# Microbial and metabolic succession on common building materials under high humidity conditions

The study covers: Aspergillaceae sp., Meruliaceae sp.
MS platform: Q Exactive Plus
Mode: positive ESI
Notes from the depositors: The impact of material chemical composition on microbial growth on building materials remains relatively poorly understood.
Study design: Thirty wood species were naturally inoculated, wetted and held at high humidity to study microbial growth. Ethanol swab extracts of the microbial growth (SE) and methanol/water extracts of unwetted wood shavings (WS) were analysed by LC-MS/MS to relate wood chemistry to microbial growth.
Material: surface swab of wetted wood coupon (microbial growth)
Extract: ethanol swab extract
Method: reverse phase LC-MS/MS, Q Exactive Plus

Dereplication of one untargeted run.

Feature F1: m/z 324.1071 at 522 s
64.064	41
123.044	999	C7H7O2+
149.023	71	C8H5O3+ (loss of C7H13NO4)
173.059	54	C11H9O2+ (loss of C4H9NO5)
201.054	201	C12H9O3+ (loss of C3H9NO4)
203.070	67	C12H11O3+ (loss of C3H7NO4)
215.070	80	C13H11O3+ (loss of C2H7NO4)
229.050	310	C13H9O4+ (loss of C2H9NO3)
243.065	165	C14H11O4+ (loss of CH7NO3)
247.059	44	C13H11O5+ (loss of C2H7NO2)
261.074	176	C14H13O5+ (loss of CH5NO2)
271.060	190	C15H11O5+ (loss of 2 H2O + NH3)
Call: Ion formula C15H18NO7+; adduct and structure open.

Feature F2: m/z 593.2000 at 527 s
94.041	33
118.093	40
123.044	366	C7H7O2+
128.003	39
137.060	999	C8H9O2+
147.044	203	C9H7O2+
163.039	54	C9H7O3+
165.055	175	C9H9O3+
167.070	43	C9H11O3+
273.038	60
275.054	47	C14H11O6+
296.128	38
Call: Ion formula C32H33O11+; adduct and structure open.

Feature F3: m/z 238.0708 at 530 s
59.049	78	C3H7O+ (loss of C8H5NO4)
83.049	340	C5H7O+ (loss of C6H5NO4)
91.054	93	C7H7+ (loss of C4H5NO5)
94.903	53
105.033	547	C7H5O+ (loss of C4H7NO4)
106.063	54
123.044	120	C7H7O2+ (loss of C4H5NO3)
126.019	316	C5H4NO3+ (loss of C6H8O2)
135.044	127	C8H7O2+ (loss of C3H5NO3)
154.966	97
157.023	116
163.075	348	C10H11O2+ (loss of CHNO3)
166.028	190
175.033	80
193.049	110	C10H9O4+ (loss of CH3NO)
238.071	999	C11H12NO5+ (precursor)
Call: Likely formula C11H11NO5 ([M+H]+, ion C11H12NO5+).

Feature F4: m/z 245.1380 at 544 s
55.054	260	C4H7+ (loss of C8H14O5)
67.054	127	C5H7+ (loss of C7H14O5)
69.033	59	C4H5O+ (loss of C8H16O4)
79.054	96	C6H7+ (loss of C6H14O5)
81.070	67	C6H9+ (loss of C6H12O5)
83.085	95	C6H11+ (loss of C6H10O5)
97.101	877	C7H13+ (loss of C5H8O5)
107.085	338	C8H11+ (loss of C4H10O5)
109.065	61	C7H9O+ (loss of C5H12O4)
111.080	74	C7H11O+ (loss of C5H10O4)
125.096	999	C8H13O+ (loss of C4H8O4)
135.081	123	C9H11O+ (loss of C3H10O4)
153.091	120	C9H13O2+ (loss of C3H8O3)
171.102	641	C9H15O3+ (loss of C3H6O2)
189.112	89	C9H17O4+ (loss of C3H4O)
191.070	90
227.127	501	C12H19O4+ (loss of H2O)
245.138	462	C12H21O5+ (precursor)
Call: Ion formula C12H21O5+; adduct and structure open.

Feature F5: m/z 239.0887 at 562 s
59.049	320	C3H7O+ (loss of C7H9NaO4)
60.052	38
81.070	48	C6H9+ (loss of C4H7NaO5)
89.060	77	C4H9O2+ (loss of C6H7NaO3)
91.054	61	C7H7+ (loss of C3H9NaO5)
95.049	38
95.910	40
105.033	999	C7H5O+ (loss of C3H11NaO4)
105.070	45	C8H9+ (loss of C2H7NaO5)
119.086	38
149.060	56	C9H9O2+ (loss of CH7NaO3)
155.973	36
163.075	761	C10H11O2+ (loss of H5NaO3)
164.079	66
197.989	40
201.871	42
239.089	447	C10H16NaO5+ (precursor)
Call: Ion formula C10H16NaO5+; adduct and structure open. Another ion of the same compound would help confirm this.

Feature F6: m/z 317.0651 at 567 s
58.032	41
72.067	44
107.049	526	C7H7O+
133.064	114	C9H9O+ (loss of C7H4O6)
134.082	51
157.886	56
302.042	663	C15H10O7+•
317.065	999	C16H13O7+ (precursor)
Call: Ion formula C16H13O7+; adduct and structure open.

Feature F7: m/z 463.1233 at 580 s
186.206	61
186.222	289
233.045	279	C12H9O5+
245.044	305	C13H9O5+
273.074	189
287.056	280	C15H11O6+ (loss of C7H12O5)
297.076	170	C17H13O5+ (loss of C5H10O6)
311.055	177	C17H11O6+ (loss of C5H12O5)
315.086	218	C17H15O6+ (loss of C5H8O5)
323.055	92
339.088	87
341.063	303
359.078	74
369.058	65
381.093	143
387.070	999	C19H15O9+ (loss of C3H8O2)
399.109	64
405.081	100	C19H17O10+ (loss of C3H6O)
Call: Ion formula C22H23O11+; adduct and structure open.

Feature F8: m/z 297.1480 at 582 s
107.049	510	C7H7O+ (loss of C12H14O2)
131.049	455	C9H7O+ (loss of C10H14O2)
132.057	274	C9H8O+•
133.065	999	C9H9O+ (loss of C10H12O2)
149.024	83	C8H5O3+ (loss of C11H16)
149.095	55	C10H13O+ (loss of C9H8O2)
199.076	257	C13H11O2+ (loss of C6H10O)
211.076	295	C14H11O2+ (loss of C5H10O)
214.918	82
223.075	56	C15H11O2+ (loss of C4H10O)
225.091	206	C15H13O2+ (loss of C4H8O)
237.091	428	C16H13O2+ (loss of C3H8O)
279.138	211	C19H19O2+ (loss of H2O)
Call: Ion formula C19H21O3+; adduct and structure open.

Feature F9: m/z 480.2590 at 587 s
85.028	62	C4H5O2+
107.049	999	C7H7O+
108.052	36
133.064	74	C9H9O+
147.080	92	C10H11O+
189.127	321	C13H17O+
283.169	160	C19H23O2+ (loss of C6H15NO6)
Call: Putatively 2-[1,7-bis(4-hydroxyphenyl)heptan-3-yloxy]-6-(hydroxymethyl)oxane-3,4,5-triol (C25H34O8, [M+NH4]+): OCC1OC(OC(CCCCc2ccc(O)cc2)CCc2ccc(O)cc2)C(O)C(O)C1O No standard was run, so an isomer is possible.

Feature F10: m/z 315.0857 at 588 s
91.054	166	C7H7+
92.057	83
107.049	15	C7H7O+
133.065	15	C9H9O+ (loss of C8H6O5)
149.023	31	C8H5O3+ (loss of C9H10O3)
149.059	64	C9H9O2+ (loss of C8H6O4)
150.026	31
211.075	29	C14H11O2+ (loss of C3H4O4)
225.089	14
226.093	14
237.091	24	C16H13O2+ (loss of CH2O4)
279.137	31
286.107	13
300.063	180	C16H12O6+•
301.066	17
305.894	13
315.086	999	C17H15O6+ (precursor)
Call: Likely formula C17H14O6 ([M+H]+, ion C17H15O6+).

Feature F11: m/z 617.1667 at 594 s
80.048	42
123.044	163	C7H7O2+
137.023	141	C7H5O3+
175.786	36
240.784	40
250.300	40
313.070	999	C17H13O6+
314.077	81
325.070	432	C18H13O6+
Call: Ion formula C33H29O12+; adduct and structure open.

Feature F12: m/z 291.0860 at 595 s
97.101	57
107.085	46
125.096	63
139.039	63
144.909	41
157.084	84
157.926	43
169.057	42
207.065	56	C11H11O4+ (loss of C4H4O2)
231.065	520	C13H11O4+ (loss of C2H4O2)
233.044	684	C12H9O5+ (loss of C3H6O)
234.047	67
249.076	999	C13H13O5+ (loss of C2H2O)
250.080	47
259.858	40
273.074	69
275.051	48
291.086	148	C15H15O6+ (precursor)
Call: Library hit: Fonsecin; C15H14O6; [M+H]+; COc1cc(O)cc2cc3c(c(O)c12)C(=O)CC(C)(O)O3. Compound class: Organoheterocyclic compounds / Naphthopyrans.

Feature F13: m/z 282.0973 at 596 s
57.070	25
86.065	30
107.049	334	C7H7O+ (loss of C6H9NO5)
133.065	170	C9H9O+ (loss of C4H7NO5)
147.081	69	C10H11O+ (loss of C3H5NO5)
149.023	53	C8H5O3+ (loss of C5H11NO3)
150.027	36
151.028	53
183.091	30
187.113	42
208.060	228	C10H10NO4+ (loss of C3H6O2)
226.071	999	C10H12NO5+ (loss of C3H4O)
227.074	51
Call: Best ion formula, uncertain: C13H16NO6+.

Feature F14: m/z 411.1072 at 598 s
293.081	21
337.069	270
338.072	26
339.085	50	C19H15O6+ (loss of C3H4O2)
355.080	85	C19H15O7+ (loss of C3H4O)
369.095	988	C20H17O7+ (loss of C2H2O)
370.099	124
379.080	69	C21H15O7+ (loss of CH4O)
411.107	999	C22H19O8+ (precursor)
Call: Likely formula C22H18O8 ([M+H]+, ion C22H19O8+). Class: Coumarins and derivatives.
Ranked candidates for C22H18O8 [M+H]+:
Orlandin, COc1cc(=O)oc2c(-c3c(O)cc(C)c4c(OC)cc(=O)oc34)c(O)cc(C)c12 17%
COc1cc(C)c2c(O)cc(=O)oc2c1-c1c(OC)cc(C)c2c(O)cc(=O)oc12 9%
COc1cc(C)c2c(OC)cc(=O)oc2c1-c1c(O)cc(C)c2c(O)cc(=O)oc12 (in silico) 4%
not listed 70%

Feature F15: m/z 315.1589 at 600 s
91.054	142
92.058	78
107.049	999	C7H7O+
121.028	192	C7H5O2+ (loss of C12H18O2)
123.044	23
133.065	610	C9H9O+ (loss of C10H14O3)
149.023	30
149.059	98	C9H9O2+ (loss of C10H14O2)
150.027	29
159.080	128	C11H11O+ (loss of C8H12O3)
185.096	75	C13H13O+ (loss of C6H10O3)
Call: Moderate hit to Platyphyllonol, O=C(CCc1ccc(O)cc1)CC(O)CCc1ccc(O)cc1; C19H22O4 as [M+H]+. The formula is firmer than the structure.

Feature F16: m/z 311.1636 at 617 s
65.970	49
75.050	46
101.060	64	C5H9O2+
107.049	648	C7H7O+
121.065	275	C8H9O+ (loss of C12H14O2)
123.044	111	C7H7O2+ (loss of C13H16O)
135.044	999	C8H7O2+ (loss of C12H16O)
147.080	247	C10H11O+ (loss of C10H12O2)
159.080	204	C11H11O+ (loss of C9H12O2)
161.096	91	C11H13O+ (loss of C9H10O2)
185.096	218	C13H13O+ (loss of C7H10O2)
205.122	64	C13H17O2+ (loss of C7H6O)
Call: Ion formula C20H23O3+; adduct and structure open.

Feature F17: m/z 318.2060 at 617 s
75.026	34
107.049	999	C7H7O+
133.065	80	C9H9O+ (loss of C10H19NO2)
147.080	104	C10H11O+ (loss of C9H17NO2)
189.127	185	C13H17O+ (loss of C6H11NO2)
256.210	31
Call: Ion formula C19H28NO3+; adduct and structure open.

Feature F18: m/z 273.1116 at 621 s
121.101	28
123.044	999	C7H7O2+ (loss of C9H10O2)
124.048	39
137.023	37
137.060	944	C8H9O2+ (loss of C8H8O2)
138.063	35
149.060	84	C9H9O2+ (loss of C7H8O2)
153.018	28
163.039	24
163.075	337	C10H11O2+ (loss of C6H6O2)
164.078	25
195.138	129
216.077	24
258.052	146
Call: Ion formula C16H17O4+; adduct and structure open. Class: Isoflavonoids.

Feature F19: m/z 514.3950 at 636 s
59.033	53
71.085	122	C5H11+
85.101	95	C6H13+
89.060	999	C4H9O2+
117.864	64
133.086	145	C6H13O3+
138.033	72
190.003	66
Call: Likely formula C25H52O9 ([M+NH4]+, ion C25H56NO9+).
Ranked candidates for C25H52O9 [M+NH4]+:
CCCCCCCCCOCCOCCOCCOCCOCCOCCOCCOCCO 46%
CC(C)CCCCCCOCCOCCOCCOCCOCCOCCOCCOCCO (in silico) 3%
not listed 51%

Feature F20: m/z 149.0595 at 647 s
59.049	272
73.065	461
77.001	15
77.038	19
105.033	649	C7H5O+ (loss of C2H4O)
105.954	14
106.037	44
111.968	19
121.028	109	C7H5O2+ (loss of C2H4)
149.060	999	C9H9O2+ (precursor)
Call: Ion formula C9H9O2+; adduct and structure open.

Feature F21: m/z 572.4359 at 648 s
57.070	82	C4H9+
85.101	107	C6H13+
87.044	83	C4H7O2+
89.060	999	C4H9O2+
133.085	428	C6H13O3+
141.107	64
144.012	51
178.045	47
471.939	74
Call: Likely formula C28H58O10 ([M+NH4]+, ion C28H62NO10+). Class: Organooxygen compounds.
Ranked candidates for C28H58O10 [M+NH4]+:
CCCCCCCCCCOCCOCCOCCOCCOCCOCCOCCOCCOCCO 53%
CC(C)CCCCCCCOCCOCCOCCOCCOCCOCCOCCOCCOCCO 4%
not listed 43%

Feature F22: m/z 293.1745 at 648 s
65.975	31
115.039	251	C5H7O3+ (loss of C12H18O)
129.018	219	C5H5O4+ (loss of C12H20)
133.049	43	C5H9O4+ (loss of C12H16)
153.055	64	C8H9O3+ (loss of C9H16O)
157.049	999	C7H9O4+ (loss of C10H16)
181.050	139	C9H9O4+ (loss of C8H16)
181.901	40
209.117	255	C12H17O3+ (loss of C5H8O)
237.112	163	C13H17O4+ (loss of C4H8)
256.039	49
Call: Ion formula C17H25O4+; adduct and structure open.

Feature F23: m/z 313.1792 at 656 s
91.054	281	C7H7+
107.049	999	C7H7O+
108.052	48
121.065	85	C8H9O+ (loss of C12H16O2)
147.080	74	C10H11O+ (loss of C10H14O2)
149.023	125	C8H5O3+ (loss of C12H20)
Call: Best ion formula, uncertain: C20H25O3+.

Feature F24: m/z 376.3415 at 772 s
57.070	280
66.073	61
67.054	105
71.085	118	C5H11+
81.070	409	C6H9+
83.085	120	C6H11+
85.101	81	C6H13+
95.085	513	C7H11+
97.101	218	C7H13+
109.101	122	C8H13+
111.080	62
111.116	72	C8H15+
123.116	99	C9H15+
137.133	65	C10H17+
188.974	57
260.164	73
341.304	999	C21H41O3+ (loss of H2O + NH3)
342.307	96
Call: [M+NH4]+ of C21H42O4. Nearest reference: MG 18:0; the fit is partial. Class: monoacylglycerol.

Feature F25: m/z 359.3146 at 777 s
55.054	142	C4H7+
57.070	581	C4H9+
67.054	396	C5H7+
69.070	281	C5H9+
71.085	358	C5H11+
75.026	174
81.070	693	C6H9+
83.085	269	C6H11+
85.101	270	C6H13+
95.085	999	C7H11+
96.088	45
97.101	358	C7H13+
109.101	477	C8H13+
111.117	73	C8H15+
123.117	166	C9H15+
126.847	35
137.132	39	C10H17+
341.304	303	C21H41O3+ (loss of H2O)
Call: MG 18:0, C21H42O4, [M+H]+ (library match). The spectrum gives chain length, not branching or attachment site. Belongs to monoacylglycerol.

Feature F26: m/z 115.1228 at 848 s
58.065	447	C3H8N+ (loss of C3H7N)
66.995	22
72.081	24	C4H10N+ (loss of C2H5N)
74.096	27	C4H12N+ (loss of C2H3N)
75.026	171
88.076	27
98.096	140	C6H12N+ (loss of NH3)
110.863	26
113.107	28
115.123	999	C6H15N2+ (precursor)
Call: Ion formula C6H15N2+; adduct and structure open.

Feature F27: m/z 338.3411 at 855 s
55.054	432
57.070	383	C4H9+
67.054	441	C5H7+
69.070	973	C5H9+
81.070	999	C6H9+
83.085	884	C6H11+
93.070	326	C7H9+
95.085	886	C7H11+
97.065	339	C6H9O+
97.101	913	C7H13+
100.075	317	C5H10NO+
107.085	403	C8H11+
109.101	556	C8H13+
114.091	342	C6H12NO+
121.101	572	C9H13+
135.117	834	C10H15+
149.132	526	C11H17+ (loss of C11H27NO)
303.303	378	C22H39+ (loss of H2O + NH3)
Call: FA 22:1 amide, C22H43NO, [M+H]+ (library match). The chain is known only by its carbons and double bonds. (fatty acid amide)
